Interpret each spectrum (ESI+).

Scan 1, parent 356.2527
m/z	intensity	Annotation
114.091	81	C6H12NO+
207.149	46	C12H19N2O+ (C6H15NO3 lost)
225.159	44	C12H21N2O2+ (C6H13NO2 lost)
243.170	47	C12H23N2O3+ (C6H11NO lost)
320.233	460	C18H30N3O2+ (2 H2O lost)
338.243	999	C18H32N3O3+ (H2O lost)
356.254	660	precursor
Call: Ion C18H34N3O4+, likely [M+H]+ of C18H33N3O4; structure open. Retention 3.5 min.

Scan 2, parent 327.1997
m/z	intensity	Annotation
89.059	999	C4H9O2+
107.070	87	C4H11O3+
133.086	881	C6H13O3+ (C8H18O5 lost)
177.112	160	C8H17O4+ (C6H14O4 lost)
327.202	44	precursor
Call: Composition C14H31O8+; not identified further. Likely class: Organooxygen compounds. Retention 3.7 min.

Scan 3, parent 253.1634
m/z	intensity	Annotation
57.033	139	C3H5O+ (C8H20O5 lost)
69.070	527	C5H9+ (C6H16O6 lost)
75.044	654	C3H7O2+ (C8H18O4 lost)
87.080	250	C5H11O+ (C6H14O5 lost)
89.059	99	C4H9O2+ (C7H16O4 lost)
93.054	999	C3H9O3+ (C8H16O3 lost)
103.075	127	C5H11O2+ (C6H14O4 lost)
161.117	745	C8H17O3+ (C3H8O3 lost)
235.129	110
253.162	400	precursor
Call: Ion C11H25O6+, likely [M+H]+ of C11H24O6; structure open. Likely class: Glycerolipids. Retention 3.8 min.
Structure candidates for C11H24O6 [M+H]+, most likely first: 0.18 CC(C)(COCC(O)CO)COCC(O)CO; 0.13 3-[5-(2,3-dihydroxypropoxy)pentoxy]propane-1,2-diol, OCC(O)COCCCCCOCC(O)CO; 0.07 3-[2-(2,3-dihydroxypropoxymethyl)butoxy]propane-1,2-diol, CCC(COCC(O)CO)COCC(O)CO; 0.62 not listed

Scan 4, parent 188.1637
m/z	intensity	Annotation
88.075	86	C4H10NO+ (C6H12O lost)
114.091	8	C6H12NO+ (C4H10O lost)
123.116	16	C9H15+ (CH7NO2 lost)
132.102	26	C6H14NO2+ (C4H8 lost)
142.122	193	C8H16NO+ (C2H6O lost)
142.159	8	C9H20N+ (CH2O2 lost)
168.056	17
173.083	41
188.164	999	precursor
Call: Ion C10H22NO2+, likely [M+H]+ of C10H21NO2; structure open. Retention 3.8 min.

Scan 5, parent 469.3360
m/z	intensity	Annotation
208.133	35	C12H18NO2+
243.170	42	C12H23N2O3+
339.227	30	C18H31N2O4+ (C6H14N2O lost)
356.254	164	C18H34N3O4+ (C6H11NO lost)
358.269	50	C18H36N3O4+ (C6H9NO lost)
433.316	33	C24H41N4O3+ (2 H2O lost)
440.311	47	C23H42N3O5+ (CH3N lost)
451.327	156	C24H43N4O4+ (H2O lost)
452.311	90	C24H42N3O5+ (NH3 lost)
469.337	999	precursor
Call: Ion C24H45N4O5+, likely [M+H]+ of C24H44N4O5; structure open. Retention 3.8 min.

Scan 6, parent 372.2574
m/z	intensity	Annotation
89.059	708	C4H9O2+
107.070	76	C4H11O3+
133.086	999	C6H13O3+
177.112	296	C8H17O4+ (C8H21NO4 lost)
221.138	40
239.148	71	C10H23O6+ (C6H15NO2 lost)
283.175	72	C12H27O7+ (C4H11NO lost)
327.201	393	C14H31O8+ (C2H7N lost)
Call: Ion C16H38NO8+, likely [M+NH4]+ of C16H34O8; structure open. Likely class: Organooxygen compounds. Retention 3.9 min.
Structure candidates for C16H34O8 [M+NH4]+, most likely first: 0.20 CCOCCOCCOCCOCCOCCOCCOCCO; 0.80 not listed

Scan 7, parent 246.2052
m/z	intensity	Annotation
59.049	124	C3H7O+ (C10H21NO2 lost)
114.091	31	C6H12NO+ (C7H16O2 lost)
140.143	16	C9H18N+ (C4H10O3 lost)
142.122	235	C8H16NO+ (C5H12O2 lost)
146.117	22	C7H16NO2+ (C6H12O lost)
158.154	82	C9H20NO+ (C4H8O2 lost)
228.159	20
246.206	999	precursor
Call: Composition C13H28NO3+; not identified further. Retention 4.2 min.

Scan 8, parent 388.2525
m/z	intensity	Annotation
89.059	822	C4H9O2+
107.070	85	C4H11O3+
133.086	999	C6H13O3+
177.112	262	C8H17O4+
283.175	41	C12H27O7+ (C4H11NO2 lost)
371.227	108	C16H35O9+ (NH3 lost)
Call: C16H34O9, seen as [M+NH4]+; assigned to Octaethylene glycol, OCCOCCOCCOCCOCCOCCOCCOCCO. Likely class: Organooxygen compounds. Retention 4.4 min.
Structure candidates for C16H34O9 [M+NH4]+, most likely first: 0.90 Octaethylene glycol, OCCOCCOCCOCCOCCOCCOCCOCCO; 0.10 not listed

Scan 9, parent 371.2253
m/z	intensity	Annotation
89.059	999	C4H9O2+
107.070	89	C4H11O3+
133.086	872	C6H13O3+
177.112	148	C8H17O4+ (C8H18O5 lost)
Call: C16H34O9, seen as [M+H]+; assigned to Octaethylene glycol, OCCOCCOCCOCCOCCOCCOCCOCCO. Likely class: Organooxygen compounds. Retention 4.4 min.
Structure candidates for C16H34O9 [M+H]+, most likely first: 0.92 Octaethylene glycol, OCCOCCOCCOCCOCCOCCOCCOCCO; 0.08 not listed

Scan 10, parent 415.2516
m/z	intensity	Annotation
87.044	54	C4H7O2+
89.059	999	C4H9O2+
107.070	95	C4H11O3+
133.086	804	C6H13O3+
177.112	119	C8H17O4+
Call: C18H38O10, seen as [M+H]+; assigned to Nonaethylene glycol, OCCOCCOCCOCCOCCOCCOCCOCCOCCO. Likely class: Organooxygen compounds. Retention 4.8 min.
Structure candidates for C18H38O10 [M+H]+, most likely first: 0.92 Nonaethylene glycol, OCCOCCOCCOCCOCCOCCOCCOCCOCCO; 0.08 not listed

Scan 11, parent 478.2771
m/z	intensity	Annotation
114.091	166	C6H12NO+
138.091	169	C8H12NO+
208.133	40	C12H18NO2+
219.101	74	C13H15O3+
237.111	261	C13H17O4+
329.174	62	C20H25O4+ (C6H15NO3 lost)
347.184	63	C20H27O5+ (C6H13NO2 lost)
442.257	88	C26H36NO5+ (2 H2O lost)
460.268	624	C26H38NO6+ (H2O lost)
478.279	999	precursor
Call: Composition C26H40NO7+; not identified further. Retention 5.0 min.

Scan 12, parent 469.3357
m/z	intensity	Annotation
114.091	44	C6H12NO+
320.233	106	C18H30N3O2+ (C6H15NO3 lost)
338.243	56	C18H32N3O3+ (C6H13NO2 lost)
356.254	73	C18H34N3O4+ (C6H11NO lost)
433.316	449	C24H41N4O3+ (2 H2O lost)
451.327	999	C24H43N4O4+ (H2O lost)
469.337	501	precursor
Call: Ion C24H45N4O5+, likely [M+H]+ of C24H44N4O5; structure open. Retention 5.1 min.
Structure candidates for C24H44N4O5 [M+H]+, most likely first: 0.11 O=C1CCCCCNC(=O)CCCCCNC(=O)CCCC(O)CNC(=O)CCCCCN1 (in silico); 0.03 O=C1CCCCCNC(=O)CCCCCNC(=O)CCC(O)CCNC(=O)CCCCCN1 (in silico); 0.86 not listed

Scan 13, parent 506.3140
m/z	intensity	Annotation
87.044	88	C4H7O2+
89.059	591	C4H9O2+
101.059	128
107.070	56
131.070	43	C6H11O3+
133.085	999	C6H13O3+
145.085	183
177.112	208	C8H17O4+
189.111	55
195.122	53
Call: Level 3: related to the [M+NH4]+ ion of undecaethylene glycol, OCCOCCOCCOCCOCCOCCOCCOCCOCCOCCOCCO, with -CH2 (-14.0157 Da). Likely C21H44O12, observed as [M+NH4]+. Treat the relationship as a lead only. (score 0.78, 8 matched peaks). Retention 5.2 min.

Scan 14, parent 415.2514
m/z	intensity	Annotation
87.044	52	C4H7O2+
89.059	999	C4H9O2+
107.070	86	C4H11O3+
133.086	763	C6H13O3+
177.112	119	C8H17O4+
Call: C18H38O10, seen as [M+H]+; assigned to Nonaethylene glycol, OCCOCCOCCOCCOCCOCCOCCOCCOCCO. Likely class: Organooxygen compounds. Retention 5.2 min.
Structure candidates for C18H38O10 [M+H]+, most likely first: 0.92 Nonaethylene glycol, OCCOCCOCCOCCOCCOCCOCCOCCOCCO; 0.08 not listed

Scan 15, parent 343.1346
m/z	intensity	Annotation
129.052	15	C4H10NaO3+
227.052	226	C8H12NaO6+ (C6H12O2 lost)
255.083	11	C10H16NaO6+ (C4H8O2 lost)
343.135	999	precursor
Call: Ion C14H24NaO8+, likely [M+Na]+ of C14H24O8; structure open. Retention 5.5 min.

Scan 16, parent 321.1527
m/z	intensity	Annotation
59.049	466	C3H7O+
89.059	999	C4H9O2+
93.010	362
99.007	157	C4H3O3+
107.070	292	C4H11O3+
117.091	216	C6H13O2+
137.036	415
143.034	432	C6H7O4+ (C8H18O4 lost)
157.049	356	C7H9O4+ (C7H16O4 lost)
245.102	228	C11H17O6+ (C3H8O2 lost)
Call: Ion C14H25O8+, likely [M+H]+ of C14H24O8; structure open. Retention 5.5 min.

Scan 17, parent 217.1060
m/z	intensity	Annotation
89.059	51	C4H9O2+ (C6H8O3 lost)
101.059	43	C5H9O2+ (C5H8O3 lost)
111.044	125	C6H7O2+ (C4H10O3 lost)
129.054	198	C6H9O3+ (C4H8O2 lost)
155.070	761	C8H11O3+ (C2H6O2 lost)
173.081	704	C8H13O4+ (C2H4O lost)
199.096	93	C10H15O4+ (H2O lost)
217.107	999	precursor
Call: Composition C10H17O5+; not identified further. Retention 5.5 min.

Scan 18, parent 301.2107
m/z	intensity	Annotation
114.091	999	C6H12NO+ (C9H17NO3 lost)
132.102	72	C6H14NO2+ (C9H15NO2 lost)
169.133	67	C9H17N2O+ (C6H12O3 lost)
227.175	45	C12H23N2O2+ (C3H6O2 lost)
228.159	193	C12H22NO3+ (C3H7NO lost)
245.185	76	C12H25N2O3+ (C3H4O lost)
283.201	56	C15H27N2O3+ (H2O lost)
301.212	112	precursor
Call: Ion C15H29N2O4+, likely [M+H]+ of C15H28N2O4; structure open. Likely class: Fatty Acyls. Retention 5.6 min.
Structure candidates for C15H28N2O4 [M+H]+, most likely first: 0.22 CCC(=O)NCCCCCC(=O)NCCCCCC(=O)O (in silico); 0.78 not listed

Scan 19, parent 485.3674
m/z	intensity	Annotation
227.175	43	C12H23N2O2+
242.174	37	C13H24NO3+
259.201	77	C13H27N2O3+
322.248	38	C18H32N3O2+ (C7H17NO3 lost)
340.259	38	C18H34N3O3+ (C7H15NO2 lost)
355.257	55	C19H35N2O4+ (C6H14N2O lost)
372.285	262	C19H38N3O4+ (C6H11NO lost)
467.358	47	C25H47N4O4+ (H2O lost)
468.342	61	C25H46N3O5+ (NH3 lost)
485.368	999	precursor
Call: Ion C25H49N4O5+, likely [M+H]+ of C25H48N4O5; structure open. Retention 5.8 min.
Structure candidates for C25H48N4O5 [M+H]+, most likely first: 0.21 COC(=O)CCCCCNC(=O)CCCCCNC(=O)CCCCCNC(=O)CCCCCN (in silico); 0.79 not listed

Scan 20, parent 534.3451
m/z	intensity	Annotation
87.044	163	C4H7O2+
89.059	939	C4H9O2+
103.039	403	C4H7O3+
107.070	103	C4H11O3+
131.070	84	C6H11O3+
133.086	999	C6H13O3+
147.065	80	C6H11O4+
175.096	54	C8H15O4+
177.112	233	C8H17O4+
Call: Ion C23H52NO12+, likely [M+NH4]+ of C23H48O12; structure open. Likely class: Organooxygen compounds. Retention 5.8 min.
Structure candidates for C23H48O12 [M+NH4]+, most likely first: 0.43 COCCOCCOCCOCCOCCOCCOCCOCCOCCOCCOCCO; 0.04 CC(O)COCCOCCOCCOCCOCCOCCOCCOCCOCCOCCO; 0.53 not listed

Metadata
Source given for the study: environmental samples
Mass spectrometer: LTQ Orbitrap Elite
Sample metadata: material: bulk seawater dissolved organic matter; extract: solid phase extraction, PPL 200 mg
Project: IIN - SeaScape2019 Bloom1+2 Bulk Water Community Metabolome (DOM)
